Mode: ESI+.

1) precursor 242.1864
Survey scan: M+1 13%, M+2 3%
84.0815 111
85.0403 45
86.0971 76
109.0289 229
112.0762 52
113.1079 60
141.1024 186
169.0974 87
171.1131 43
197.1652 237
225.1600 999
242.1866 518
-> Ion C12H24N3O2+, likely [M+H]+ of C12H23N3O2; structure open. Retention time: 665 s. Energy setting: 35.
Peak assignments: 84.0815 C5H10N+; 85.0403 C3H5N2O+; 86.0971 C5H12N+; 109.0289 C6H5O2+; 112.0762 C6H10NO+; 113.1079 C6H13N2+; 141.1024 C7H13N2O+; 169.0974 C8H13N2O2+ loss of C4H11N; 171.1131 C8H15N2O2+ loss of C4H9N; 197.1652 C11H21N2O+ loss of CH3NO; 225.1600 C12H21N2O2+ loss of NH3; 242.1866 C12H24N3O2+ precursor
Structure candidates for C12H23N3O2 [M+H]+, most likely first: 3-(4-aminobutyl)-6-(2-methylpropyl)piperazine-2,5-dione, CC(C)CC1NC(=O)C(CCCCN)NC1=O (0.40); 3-(4-aminobutyl)-6-[(2S)-butan-2-yl]piperazine-2,5-dione, CCC(C)C1NC(=O)C(CCCCN)NC1=O (in silico) (0.10); not listed (0.50)

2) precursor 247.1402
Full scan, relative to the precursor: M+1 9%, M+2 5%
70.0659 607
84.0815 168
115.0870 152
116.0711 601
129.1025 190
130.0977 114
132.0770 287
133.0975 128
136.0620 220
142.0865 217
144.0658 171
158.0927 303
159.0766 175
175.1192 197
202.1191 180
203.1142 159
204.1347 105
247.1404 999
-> Ion C9H19N4O4+, likely [M+H]+ of C9H18N4O4; structure open. Likely class: Carboxylic acids and derivatives. Retention time: 667 s. Energy setting: 35.
Peak assignments: 70.0659 C4H8N+; 84.0815 C5H10N+; 115.0870 C5H11N2O+; 116.0711 C5H10NO2+; 129.1025 C6H13N2O+; 130.0977 C5H12N3O+; 132.0770 C4H10N3O2+; 133.0975 C5H13N2O2+; 142.0865 C7H12NO2+; 144.0658 C6H10NO3+; 158.0927 C6H12N3O2+ loss of C3H7NO2; 159.0766 C6H11N2O3+ loss of C3H8N2O; 175.1192 C6H15N4O2+ loss of C3H4O2; 202.1191 C8H16N3O3+ loss of CH3NO; 203.1142 C7H15N4O3+ loss of C2H4O; 204.1347 C8H18N3O3+ loss of HNCO; 247.1404 C9H19N4O4+ precursor

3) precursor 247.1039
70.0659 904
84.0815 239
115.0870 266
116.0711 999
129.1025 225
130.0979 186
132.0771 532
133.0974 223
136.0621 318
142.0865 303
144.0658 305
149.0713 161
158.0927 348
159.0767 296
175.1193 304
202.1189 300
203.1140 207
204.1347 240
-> Ion C8H15N4O5+, likely [M+H]+ of C8H14N4O5; structure open. Retention time: 667 s. Energy setting: 35.
Peak assignments: 70.0659 C4H8N+; 84.0815 C5H10N+; 115.0870 C5H11N2O+; 116.0711 C5H10NO2+; 129.1025 C6H13N2O+; 130.0979 C5H12N3O+; 132.0771 C4H10N3O2+; 133.0974 C5H13N2O2+; 142.0865 C7H12NO2+; 144.0658 C6H10NO3+; 158.0927 C6H12N3O2+ loss of C2H3NO3; 159.0767 C6H11N2O3+ loss of C2H4N2O2; 175.1193 C6H15N4O2+ loss of C2O3; 203.1140 C7H15N4O3+ loss of CO2

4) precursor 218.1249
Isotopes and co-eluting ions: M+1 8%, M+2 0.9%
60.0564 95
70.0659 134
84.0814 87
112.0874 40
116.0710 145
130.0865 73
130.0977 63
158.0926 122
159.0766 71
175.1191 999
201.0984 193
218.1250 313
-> Ion C7H16N5O3+, likely [M+H]+ of C7H15N5O3; structure open. Likely class: Carboxylic acids and derivatives. Retention time: 667 s. Energy setting: 35.
Peak assignments: 70.0659 C4H8N+; 84.0814 C5H10N+; 112.0874 C5H10N3+; 116.0710 C5H10NO2+; 130.0977 C5H12N3O+ loss of C2H4N2O2; 158.0926 C6H12N3O2+ loss of CH4N2O; 159.0766 C6H11N2O3+ loss of CH5N3; 175.1191 C6H15N4O2+ loss of HNCO; 201.0984 C7H13N4O3+ loss of NH3; 218.1250 C7H16N5O3+ precursor
Structure candidates for C7H15N5O3 [M+H]+, most likely first: NC(=O)NC(CCCN=C(N)N)C(=O)O (0.49); not listed (0.51)

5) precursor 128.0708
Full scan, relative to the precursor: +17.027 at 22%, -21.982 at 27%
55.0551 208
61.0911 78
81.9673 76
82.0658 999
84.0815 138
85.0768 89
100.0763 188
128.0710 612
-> Ion formula C6H10NO2+; adduct and structure open. Retention time: 669 s. Energy setting: 35.
Peak assignments: 55.0551 C4H7+ loss of C2H3NO2; 82.0658 C5H8N+ loss of CH2O2; 84.0815 C5H10N+ loss of CO2; 100.0763 C5H10NO+ loss of CO; 128.0710 C6H10NO2+ precursor

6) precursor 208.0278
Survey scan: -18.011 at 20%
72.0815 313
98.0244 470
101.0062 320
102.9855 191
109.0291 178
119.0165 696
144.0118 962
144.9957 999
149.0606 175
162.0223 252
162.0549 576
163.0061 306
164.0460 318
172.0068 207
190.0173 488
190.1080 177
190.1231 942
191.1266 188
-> Ion C6H10NO5S+, likely [M+H]+ of C6H9NO5S; structure open. Retention time: 671 s. Energy setting: 35.
Peak assignments: 72.0815 C4H10N+; 98.0244 C4H4NO2+; 101.0062 C4H5OS+; 102.9855 C3H3O2S+; 109.0291 C6H5O2+ loss of H5NO3S; 119.0165 C4H7O2S+ loss of C2H3NO3; 144.0118 C5H6NO2S+ loss of CH2O2 + H2O; 144.9957 C5H5O3S+ loss of CH5NO2; 162.0223 C5H8NO3S+ loss of CH2O2; 163.0061 C5H7O4S+ loss of CH3NO; 172.0068 C6H6NO3S+ loss of 2 H2O; 190.0173 C6H8NO4S+ loss of H2O

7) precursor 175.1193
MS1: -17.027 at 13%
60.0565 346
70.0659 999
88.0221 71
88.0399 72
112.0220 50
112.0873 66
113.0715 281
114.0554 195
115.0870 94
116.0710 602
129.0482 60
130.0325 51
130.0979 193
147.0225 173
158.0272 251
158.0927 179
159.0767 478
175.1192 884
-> Ion formula C6H15N4O2+; adduct and structure open. Likely class: Carboxylic acids and derivatives. May be an in-source fragment. Retention time: 672 s. Energy setting: 35.
Peak assignments: 70.0659 C4H8N+; 88.0399 C3H6NO2+ loss of C3H9N3; 112.0873 C5H10N3+ loss of CH5NO2; 113.0715 C5H9N2O+ loss of CH6N2O; 114.0554 C5H8NO2+ loss of CH7N3; 115.0870 C5H11N2O+ loss of CH4N2O; 116.0710 C5H10NO2+ loss of CH5N3; 130.0979 C5H12N3O+ loss of CH3NO; 158.0927 C6H12N3O2+ loss of NH3; 175.1192 C6H15N4O2+ precursor

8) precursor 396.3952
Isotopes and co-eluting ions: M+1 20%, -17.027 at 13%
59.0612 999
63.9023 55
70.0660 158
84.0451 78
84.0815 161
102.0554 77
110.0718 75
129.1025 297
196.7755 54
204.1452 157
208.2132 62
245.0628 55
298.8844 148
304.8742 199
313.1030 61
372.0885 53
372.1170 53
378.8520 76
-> Ion formula C24H50N3O+; adduct and structure open. This ion alone may not settle the call. Retention time: 674 s. Energy setting: 35.
Peak assignments: 59.0612 C2H7N2+; 70.0660 C4H8N+; 84.0451 C4H6NO+; 84.0815 C5H10N+; 110.0718 C5H8N3+; 129.1025 C6H13N2O+

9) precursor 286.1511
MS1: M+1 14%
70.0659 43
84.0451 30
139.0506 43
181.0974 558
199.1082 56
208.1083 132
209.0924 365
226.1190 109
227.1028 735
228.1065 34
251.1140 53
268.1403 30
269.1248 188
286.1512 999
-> Ion C11H20N5O4+, likely [M+H]+ of C11H19N5O4; structure open. Likely class: Carboxylic acids and derivatives. Retention time: 676 s. Energy setting: 35.
Peak assignments: 70.0659 C4H8N+; 84.0451 C4H6NO+; 139.0506 C6H7N2O2+; 181.0974 C9H13N2O2+; 199.1082 C9H15N2O3+ loss of C2H5N3O; 208.1083 C10H14N3O2+ loss of CH6N2O2; 209.0924 C10H13N2O3+ loss of CH7N3O; 226.1190 C10H16N3O3+ loss of CH4N2O; 227.1028 C10H15N2O4+ loss of CH5N3; 251.1140 C11H15N4O3+ loss of H2O + NH3; 269.1248 C11H17N4O4+ loss of NH3; 286.1512 C11H20N5O4+ precursor
Structure candidates for C11H19N5O4 [M+H]+, most likely first: cyclo(L-arginyl-glutamyl), N=C(N)NCCCC1NC(=O)C(CCC(=O)O)NC1=O (0.48); not listed (0.52)

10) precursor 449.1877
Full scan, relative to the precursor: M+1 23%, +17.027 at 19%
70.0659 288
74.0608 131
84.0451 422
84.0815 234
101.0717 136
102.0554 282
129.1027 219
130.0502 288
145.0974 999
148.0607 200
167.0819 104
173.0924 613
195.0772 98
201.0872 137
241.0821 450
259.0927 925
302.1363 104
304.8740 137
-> Ion C17H29N4O10+, likely [M+H]+ of C17H28N4O10; structure open. Retention time: 676 s. Energy setting: 35.
Peak assignments: 70.0659 C4H8N+; 74.0608 C3H8NO+; 84.0451 C4H6NO+; 84.0815 C5H10N+; 101.0717 C4H9N2O+; 102.0554 C4H8NO2+; 129.1027 C6H13N2O+; 130.0502 C5H8NO3+; 145.0974 C6H13N2O2+; 148.0607 C5H10NO4+; 167.0819 C8H11N2O2+; 173.0924 C7H13N2O3+; 195.0772 C9H11N2O3+; 201.0872 C8H13N2O4+; 241.0821 C10H13N2O5+; 259.0927 C10H15N2O6+; 302.1363 C12H20N3O6+
Structure candidates for C17H28N4O10 [M+H]+, most likely first: CC(NC(=O)C(N)C(C)O)C(=O)NC(CCC(=O)O)C(=O)NC(CCC(=O)O)C(=O)O (in silico) (0.11); not listed (0.89)

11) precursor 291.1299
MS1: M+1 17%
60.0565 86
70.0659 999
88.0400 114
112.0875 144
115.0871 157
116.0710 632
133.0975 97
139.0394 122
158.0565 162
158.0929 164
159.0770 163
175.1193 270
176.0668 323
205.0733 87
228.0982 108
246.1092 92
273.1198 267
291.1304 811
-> [M+H]+ of C10H18N4O6: Argininosuccinic acid, N=C(NCCCC(N)C(=O)O)NC(CC(=O)O)C(=O)O. Likely class: Carboxylic acids and derivatives. Retention time: 680 s. Energy setting: 35.
Peak assignments: 70.0659 C4H8N+; 88.0400 C3H6NO2+; 112.0875 C5H10N3+; 115.0871 C5H11N2O+; 116.0710 C5H10NO2+ (piece *CCCC(N)C(=O)O); 133.0975 C5H13N2O2+ (piece *NCCCC(N)C(=O)O); 139.0394 C7H7O3+; 158.0565 C5H8N3O3+; 158.0929 C6H12N3O2+ (piece *C(=N)NCCCC(N)C(=O)O); 159.0770 C6H11N2O3+; 175.1193 C6H15N4O2+ (piece *NC(=N)NCCCC(N)C(=O)O); 176.0668 C5H10N3O4+ (piece *NC(=N)NC(CC(=O)O)C(=O)O); 205.0733 C9H9N4O2+ loss of CH10O4; 228.0982 C9H14N3O4+ loss of CH5NO2; 246.1092 C9H16N3O5+ loss of CH3NO; 273.1198 C10H17N4O5+ loss of H2O; 291.1304 C10H19N4O6+ precursor
Structure candidates for C10H18N4O6 [M+H]+, most likely first: Argininosuccinic acid, N=C(NCCCC(N)C(=O)O)NC(CC(=O)O)C(=O)O (0.96); not listed (0.04)

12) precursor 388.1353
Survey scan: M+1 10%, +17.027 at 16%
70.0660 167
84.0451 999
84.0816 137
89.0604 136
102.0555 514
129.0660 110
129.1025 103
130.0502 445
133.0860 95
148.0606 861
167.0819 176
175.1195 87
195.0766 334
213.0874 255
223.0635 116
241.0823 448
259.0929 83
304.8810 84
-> Ion C15H22N3O9+, likely [M+H]+ of C15H21N3O9; structure open. Retention time: 685 s. Energy setting: 35.
Peak assignments: 70.0660 C4H8N+; 84.0451 C4H6NO+; 84.0816 C5H10N+; 89.0604 C4H9O2+; 102.0555 C4H8NO2+; 129.0660 C5H9N2O2+; 129.1025 C6H13N2O+; 130.0502 C5H8NO3+; 133.0860 C6H13O3+; 148.0606 C5H10NO4+; 167.0819 C8H11N2O2+; 195.0766 C9H11N2O3+; 213.0874 C9H13N2O4+; 223.0635 C14H9NO2+•; 241.0823 C10H13N2O5+; 259.0929 C10H15N2O6+
Structure candidates, most likely first: O=C(O)CCC(NC(=O)C(CCC(=O)O)NC(=O)C1CCC(=O)N1)C(=O)O as [M+H]+ (in silico) (0.15); H-Glu-Glu-Glu-OH, NC(CCC(=O)O)C(=O)NC(CCC(=O)O)C(=O)NC(CCC(=O)O)C(=O)O as [M+H-H2O]+ (0.11); not listed (0.74)

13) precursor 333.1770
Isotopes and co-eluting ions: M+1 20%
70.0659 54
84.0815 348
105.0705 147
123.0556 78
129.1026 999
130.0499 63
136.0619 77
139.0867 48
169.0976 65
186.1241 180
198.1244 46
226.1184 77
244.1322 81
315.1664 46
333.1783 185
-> Ion C13H25N4O6+, likely [M+H]+ of C13H24N4O6; structure open. Retention time: 685 s. Energy setting: 35.
Peak assignments: 70.0659 C4H8N+; 84.0815 C5H10N+; 105.0705 C8H9+; 123.0556 C6H7N2O+; 129.1026 C6H13N2O+; 130.0499 C5H8NO3+; 136.0619 C4H10NO4+; 139.0867 C7H11N2O+; 169.0976 C8H13N2O2+; 186.1241 C8H16N3O2+; 198.1244 C9H16N3O2+; 333.1783 C13H25N4O6+ precursor

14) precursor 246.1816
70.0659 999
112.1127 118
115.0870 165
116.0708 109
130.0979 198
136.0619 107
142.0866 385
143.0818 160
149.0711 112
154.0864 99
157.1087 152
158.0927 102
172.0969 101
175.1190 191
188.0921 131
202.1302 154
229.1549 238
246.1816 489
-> Ion C11H24N3O3+, likely [M+H]+ of C11H23N3O3; structure open. Retention time: 686 s. Energy setting: 35.
Peak assignments: 70.0659 C4H8N+; 112.1127 C7H14N+; 115.0870 C5H11N2O+; 116.0708 C5H10NO2+; 130.0979 C5H12N3O+; 142.0866 C7H12NO2+; 143.0818 C6H11N2O2+; 154.0864 C8H12NO2+ loss of C3H12N2O; 158.0927 C6H12N3O2+ loss of C5H12O; 172.0969 C8H14NO3+ loss of C3H10N2; 229.1549 C11H21N2O3+ loss of NH3; 246.1816 C11H24N3O3+ precursor

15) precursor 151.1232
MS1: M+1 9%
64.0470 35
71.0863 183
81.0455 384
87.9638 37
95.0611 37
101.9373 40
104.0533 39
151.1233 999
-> Ion formula C9H15N2+; adduct and structure open. Retention time: 688 s. Energy setting: 35.
Peak assignments: 71.0863 C5H11+ loss of C4H4N2; 81.0455 C4H5N2+ loss of C5H10; 95.0611 C5H7N2+ loss of C4H8; 151.1233 C9H15N2+ precursor

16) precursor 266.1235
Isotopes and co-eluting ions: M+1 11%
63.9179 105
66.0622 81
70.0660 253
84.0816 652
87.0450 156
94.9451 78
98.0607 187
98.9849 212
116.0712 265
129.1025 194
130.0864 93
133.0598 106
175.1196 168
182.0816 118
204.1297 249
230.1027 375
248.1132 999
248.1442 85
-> Ion C10H20NO7+, likely [M+H]+ of C10H19NO7; structure open. Retention time: 696 s. Energy setting: 35.
Peak assignments: 70.0660 C4H8N+; 84.0816 C5H10N+; 87.0450 C4H7O2+; 98.0607 C5H8NO+; 116.0712 C5H10NO2+; 130.0864 C6H12NO2+; 182.0816 C9H12NO3+ loss of CH8O4; 230.1027 C10H16NO5+ loss of 2 H2O; 248.1132 C10H18NO6+ loss of H2O
Structure candidates for C10H19NO7 [M+H]+, most likely first: 1-[(3-carboxypropyl)amino]-1-deoxy-fructofuranose, O=C(O)CCCNCC1(O)OC(CO)C(O)C1O (0.14); O=CC(NCCCC(=O)O)C(O)C(O)C(O)CO (in silico) (0.06); O=C(O)CCCNCC(=O)C(O)C(O)C(O)CO (0.06); not listed (0.74)

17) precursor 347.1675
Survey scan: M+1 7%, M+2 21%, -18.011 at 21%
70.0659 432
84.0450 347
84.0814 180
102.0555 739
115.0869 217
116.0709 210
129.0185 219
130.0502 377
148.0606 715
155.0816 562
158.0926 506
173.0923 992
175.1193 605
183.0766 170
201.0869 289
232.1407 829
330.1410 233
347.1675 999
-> Ion C12H23N6O6+, likely [M+H]+ of C12H22N6O6; structure open. Retention time: 696 s. Energy setting: 35.
Peak assignments: 70.0659 C4H8N+; 84.0450 C4H6NO+; 84.0814 C5H10N+; 102.0555 C4H8NO2+; 115.0869 C5H11N2O+; 116.0709 C5H10NO2+; 129.0185 C5H5O4+; 130.0502 C5H8NO3+; 148.0606 C5H10NO4+; 155.0816 C7H11N2O2+; 158.0926 C6H12N3O2+; 173.0923 C7H13N2O3+; 175.1193 C6H15N4O2+; 183.0766 C8H11N2O3+; 201.0869 C8H13N2O4+; 232.1407 C8H18N5O3+; 330.1410 C12H20N5O6+ loss of NH3; 347.1675 C12H23N6O6+ precursor
Structure candidates for C12H22N6O6 [M+H]+, most likely first: Asp-Gly-Arg, NC(N)=NCCCC(NC(=O)CNC(=O)C(N)CC(=O)O)C(=O)O (0.14); not listed (0.86)

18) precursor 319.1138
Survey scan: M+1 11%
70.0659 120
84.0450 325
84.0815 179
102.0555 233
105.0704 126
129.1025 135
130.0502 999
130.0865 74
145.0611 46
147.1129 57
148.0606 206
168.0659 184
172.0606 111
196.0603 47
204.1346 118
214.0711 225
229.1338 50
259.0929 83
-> Ion C12H19N2O8+, likely [M+H]+ of C12H18N2O8; structure open. Likely class: Carboxylic acids and derivatives. Retention time: 703 s. Energy setting: 35.
Peak assignments: 70.0659 C4H8N+; 84.0450 C4H6NO+; 84.0815 C5H10N+; 102.0555 C4H8NO2+; 105.0704 C8H9+; 129.1025 C6H13N2O+; 130.0502 C5H8NO3+; 130.0865 C6H12NO2+; 145.0611 C5H9N2O3+; 147.1129 C6H15N2O2+; 148.0606 C5H10NO4+; 168.0659 C8H10NO3+; 172.0606 C7H10NO4+; 196.0603 C9H10NO4+; 214.0711 C9H12NO5+; 259.0929 C10H15N2O6+ loss of C2H4O2

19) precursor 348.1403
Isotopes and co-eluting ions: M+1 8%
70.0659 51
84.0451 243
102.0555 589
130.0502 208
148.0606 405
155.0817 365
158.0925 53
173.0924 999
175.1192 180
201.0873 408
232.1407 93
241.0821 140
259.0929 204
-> Ion C13H22N3O8+, likely [M+H]+ of C13H21N3O8; structure open. Retention time: 704 s. Energy setting: 35.
Peak assignments: 70.0659 C4H8N+; 84.0451 C4H6NO+; 102.0555 C4H8NO2+; 130.0502 C5H8NO3+; 148.0606 C5H10NO4+; 155.0817 C7H11N2O2+; 158.0925 C6H12N3O2+; 173.0924 C7H13N2O3+; 201.0873 C8H13N2O4+; 241.0821 C10H13N2O5+; 259.0929 C10H15N2O6+ loss of C3H7NO2
Structure candidates for C13H21N3O8 [M+H]+, most likely first: Ala-Glu-Glu, CC(N)C(=O)NC(CCC(=O)O)C(=O)NC(CCC(=O)O)C(=O)O (0.07); Glu-Ala-Glu, CC(NC(=O)C(N)CCC(=O)O)C(=O)NC(CCC(=O)O)C(=O)O (0.05); not listed (0.88)

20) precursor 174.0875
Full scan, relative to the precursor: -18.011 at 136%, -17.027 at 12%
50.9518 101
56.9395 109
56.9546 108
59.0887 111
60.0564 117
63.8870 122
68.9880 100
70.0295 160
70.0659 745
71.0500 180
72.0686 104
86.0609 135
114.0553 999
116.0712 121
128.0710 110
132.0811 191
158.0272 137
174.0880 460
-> Ion formula C6H12N3O3+; adduct and structure open. Retention time: 705 s. Energy setting: 35.
Peak assignments: 70.0295 C3H4NO+; 70.0659 C4H8N+; 71.0500 C4H7O+; 86.0609 C4H8NO+ loss of C2H4N2O2; 114.0553 C5H8NO2+ loss of CH4N2O; 116.0712 C5H10NO2+ loss of CH2N2O; 174.0880 C6H12N3O3+ precursor
Structure candidates for C6H11N3O3 [M+H]+, most likely first: 2-oxoarginine, N=C(N)NCCCC(=O)C(=O)O (0.53); not listed (0.47)

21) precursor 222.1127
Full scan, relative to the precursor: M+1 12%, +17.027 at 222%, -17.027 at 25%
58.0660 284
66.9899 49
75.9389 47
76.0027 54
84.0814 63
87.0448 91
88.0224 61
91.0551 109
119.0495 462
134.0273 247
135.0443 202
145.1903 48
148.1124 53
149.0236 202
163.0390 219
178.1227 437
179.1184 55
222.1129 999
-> Ion formula C12H16NO3+; adduct and structure open. Retention time: 707 s. Energy setting: 35.
Peak assignments: 58.0660 C3H8N+; 76.0027 CH2NO3+; 84.0814 C5H10N+; 87.0448 C4H7O2+; 91.0551 C7H7+; 119.0495 C8H7O+; 135.0443 C8H7O2+ loss of C4H9NO; 148.1124 C10H14N+ loss of C2H2O3; 149.0236 C8H5O3+ loss of C4H11N; 163.0390 C9H7O3+ loss of C3H9N; 178.1227 C11H16NO+ loss of CO2; 222.1129 C12H16NO3+ precursor

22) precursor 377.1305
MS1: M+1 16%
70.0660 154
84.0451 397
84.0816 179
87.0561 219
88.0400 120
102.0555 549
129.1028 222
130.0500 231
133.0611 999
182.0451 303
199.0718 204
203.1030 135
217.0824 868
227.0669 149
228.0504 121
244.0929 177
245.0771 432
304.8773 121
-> Ion C13H21N4O9+, likely [M+H]+ of C13H20N4O9; structure open. Retention time: 708 s. Energy setting: 35.
Peak assignments: 70.0660 C4H8N+; 84.0451 C4H6NO+; 84.0816 C5H10N+; 87.0561 C3H7N2O+; 88.0400 C3H6NO2+; 102.0555 C4H8NO2+; 129.1028 C6H13N2O+; 130.0500 C5H8NO3+; 133.0611 C4H9N2O3+; 182.0451 C8H8NO4+; 199.0718 C8H11N2O4+; 203.1030 C8H15N2O4+; 217.0824 C8H13N2O5+; 227.0669 C9H11N2O5+; 228.0504 C9H10NO6+; 244.0929 C9H14N3O5+; 245.0771 C9H13N2O6+
Structure candidates for C13H20N4O9 [M+H]+, most likely first: Asp-Glu-Asn, NC(=O)CC(NC(=O)C(CCC(=O)O)NC(=O)C(N)CC(=O)O)C(=O)O (0.46); Glu-Asp-Asn, NC(=O)CC(NC(=O)C(CC(=O)O)NC(=O)C(N)CCC(=O)O)C(=O)O (0.03); not listed (0.51)

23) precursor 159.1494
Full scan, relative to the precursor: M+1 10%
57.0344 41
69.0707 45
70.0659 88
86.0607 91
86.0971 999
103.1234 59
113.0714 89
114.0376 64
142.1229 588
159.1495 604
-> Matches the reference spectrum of C3:0 Cadaverine. Formula C8H18N2O, ion [M+H]+, structure CCC(=O)NCCCCCN. No standard was run, so an isomer is possible. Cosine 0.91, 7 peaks. Retention time: 709 s. Energy setting: 35.
Peak assignments: 57.0344 C3H5O+; 69.0707 C5H9+ loss of C3H10N2O; 86.0607 C4H8NO+ (piece *CNC(=O)CC); 86.0971 C5H12N+ (piece *CCCCCN); 103.1234 C5H15N2+ (piece *NCCCCCN); 142.1229 C8H16NO+ loss of NH3; 159.1495 C8H19N2O+ precursor

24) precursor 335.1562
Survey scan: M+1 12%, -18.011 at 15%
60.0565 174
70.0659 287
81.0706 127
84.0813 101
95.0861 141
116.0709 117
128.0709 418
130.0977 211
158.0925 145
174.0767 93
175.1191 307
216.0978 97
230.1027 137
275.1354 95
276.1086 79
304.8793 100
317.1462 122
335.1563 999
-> Ion C12H23N4O7+, likely [M+H]+ of C12H22N4O7; structure open. Retention time: 714 s. Energy setting: 35.
Peak assignments: 70.0659 C4H8N+; 81.0706 C6H9+; 84.0813 C5H10N+; 95.0861 C7H11+; 116.0709 C5H10NO2+; 128.0709 C6H10NO2+; 130.0977 C5H12N3O+; 158.0925 C6H12N3O2+; 174.0767 C7H12NO4+; 175.1191 C6H15N4O2+; 216.0978 C8H14N3O4+; 230.1027 C10H16NO5+; 275.1354 C10H19N4O5+ loss of C2H4O2; 276.1086 C11H18NO7+ loss of CH5N3; 317.1462 C12H21N4O6+ loss of H2O; 335.1563 C12H23N4O7+ precursor

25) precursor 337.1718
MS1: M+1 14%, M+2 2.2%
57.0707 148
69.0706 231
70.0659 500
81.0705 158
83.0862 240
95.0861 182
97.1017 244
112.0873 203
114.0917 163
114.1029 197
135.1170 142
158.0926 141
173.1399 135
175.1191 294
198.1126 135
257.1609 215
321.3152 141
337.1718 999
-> Ion C12H25N4O7+, likely [M+H]+ of C12H24N4O7; structure open. Retention time: 717 s. Energy setting: 35.
Peak assignments: 57.0707 C4H9+; 69.0706 C5H9+; 70.0659 C4H8N+; 81.0705 C6H9+; 83.0862 C6H11+; 95.0861 C7H11+; 97.1017 C7H13+; 112.0873 C5H10N3+; 114.0917 C6H12NO+; 114.1029 C5H12N3+; 135.1170 C10H15+; 158.0926 C6H12N3O2+; 173.1399 C7H17N4O+; 175.1191 C6H15N4O2+; 198.1126 C10H16NO3+; 257.1609 C11H21N4O3+ loss of CH4O4; 337.1718 C12H25N4O7+ precursor

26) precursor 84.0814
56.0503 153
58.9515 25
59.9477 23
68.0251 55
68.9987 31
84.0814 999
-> Unassigned. Retention time: 718 s. Energy setting: 35.

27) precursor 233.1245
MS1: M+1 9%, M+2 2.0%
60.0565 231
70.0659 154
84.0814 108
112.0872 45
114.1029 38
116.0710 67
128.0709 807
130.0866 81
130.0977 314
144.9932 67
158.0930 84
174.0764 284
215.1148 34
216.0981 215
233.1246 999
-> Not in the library, but it fragments like Octopine (CC(NC(CCCN=C(N)N)C(=O)O)C(=O)O) offset by -14.0157 = -CH2. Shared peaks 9, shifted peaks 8. Ion C8H17N4O4+, neutral C8H16N4O4. Probably one CH2 fewer (demethylated form or lower homolog); the site is not known. Treat the relationship as a lead only. Retention time: 718 s. Energy setting: 35.
Peak assignments: 70.0659 C4H8N+; 84.0814 C5H10N+; 112.0872 C5H10N3+; 114.1029 C5H12N3+; 116.0710 C5H10NO2+; 128.0709 C6H10NO2+; 130.0866 C6H12NO2+; 130.0977 C5H12N3O+; 158.0930 C6H12N3O2+ loss of C2H5NO2; 174.0764 C7H12NO4+ loss of CH5N3; 215.1148 C8H15N4O3+ loss of H2O; 216.0981 C8H14N3O4+ loss of NH3; 233.1246 C8H17N4O4+ precursor

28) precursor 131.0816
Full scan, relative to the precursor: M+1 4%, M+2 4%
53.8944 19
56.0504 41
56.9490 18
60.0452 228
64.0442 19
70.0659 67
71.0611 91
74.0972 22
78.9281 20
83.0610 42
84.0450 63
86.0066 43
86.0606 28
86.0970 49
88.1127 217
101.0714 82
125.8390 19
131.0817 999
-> Ion formula C5H11N2O2+; adduct and structure open. Retention time: 718 s. Energy setting: 35.
Peak assignments: 56.0504 C3H6N+ loss of C2H5NO2; 60.0452 C2H6NO+ loss of C3H5NO; 70.0659 C4H8N+ loss of CH3NO2; 71.0611 C3H7N2+ loss of C2H4O2; 83.0610 C4H7N2+ loss of CH4O2; 84.0450 C4H6NO+ loss of CH5NO; 86.0606 C4H8NO+ loss of CH3NO; 101.0714 C4H9N2O+ loss of CH2O; 131.0817 C5H11N2O2+ precursor

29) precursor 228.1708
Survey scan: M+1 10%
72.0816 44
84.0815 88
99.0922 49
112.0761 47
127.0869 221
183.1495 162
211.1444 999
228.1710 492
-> Ion C11H22N3O2+, likely [M+H]+ of C11H21N3O2; structure open. Retention time: 723 s. Energy setting: 35.
Peak assignments: 72.0816 C4H10N+; 84.0815 C5H10N+; 99.0922 C5H11N2+; 112.0761 C6H10NO+; 127.0869 C6H11N2O+; 183.1495 C10H19N2O+ loss of CH3NO; 211.1444 C11H19N2O2+ loss of NH3; 228.1710 C11H22N3O2+ precursor
Structure candidates for C11H21N3O2 [M+H]+, most likely first: 3-(4-aminobutyl)-6-propan-2-ylpiperazine-2,5-dione, CC(C)C1NC(=O)C(CCCCN)NC1=O (in silico) (0.18); not listed (0.82)

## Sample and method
Species: Bacteroides fragilis
MS platform: Thermo Q-Exactive HF
Preparation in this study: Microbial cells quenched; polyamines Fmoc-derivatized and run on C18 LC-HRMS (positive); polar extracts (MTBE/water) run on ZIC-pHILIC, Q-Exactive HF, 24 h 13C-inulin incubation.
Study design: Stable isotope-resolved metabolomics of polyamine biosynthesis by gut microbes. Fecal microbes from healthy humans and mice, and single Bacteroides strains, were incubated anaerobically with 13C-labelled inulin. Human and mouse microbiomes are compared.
This injection: time: 24 h; strain: ATCC 25285; treatment: 13C-labelled inulin tracer; method: HILIC-HRMS; material: microbial cells
Data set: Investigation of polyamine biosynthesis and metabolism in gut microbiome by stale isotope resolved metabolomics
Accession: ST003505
